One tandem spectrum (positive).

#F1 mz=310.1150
{[43.0174, 0.338]; [45.0331, 0.183]; [55.0173, 0.217] C3H3O+; [60.0439, 0.408] C2H6NO+; [61.0274, 0.168]; [65.0383, 0.171] C5H5+; [67.0540, 0.159] C5H7+; [68.0491, 0.260] C4H6N+; [69.0329, 0.152] C4H5O+; [73.0273, 0.151]; [79.0538, 0.211] C6H7+; [80.0493, 0.181] C5H6N+; [81.0330, 0.175] C5H5O+; [82.0648, 0.151] C5H8N+; [84.0445, 0.271] C4H6NO+; [94.0284, 0.154] C5H4NO+; [95.0493, 0.239] C6H7O+; [96.0437, 0.217] C5H6NO+; [97.0286, 0.188] C5H5O2+; [120.0449, 0.180] C7H6NO+; [121.0282, 1.000] C7H5O2+; [122.0594, 0.231] C7H8NO+}
Call: N-acetylneuraminate, C11H19NO9, [M+H]+, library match (level 2). SMILES CC(=O)NC1C(O)CC(O)(C(=O)O)OC1C(O)C(O)CO. Class: Organic oxygen compounds > Organooxygen compounds. Eluted at 937 s.

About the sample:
Organism or sample type: Mus musculus
Acquired on: Agilent 6545 series quadrupole
Preparation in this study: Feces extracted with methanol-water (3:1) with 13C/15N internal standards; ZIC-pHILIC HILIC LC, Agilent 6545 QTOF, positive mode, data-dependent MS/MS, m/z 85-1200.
Mouse group: B
Strain: C57BL/6
Material: feces
Time: day 9
Project: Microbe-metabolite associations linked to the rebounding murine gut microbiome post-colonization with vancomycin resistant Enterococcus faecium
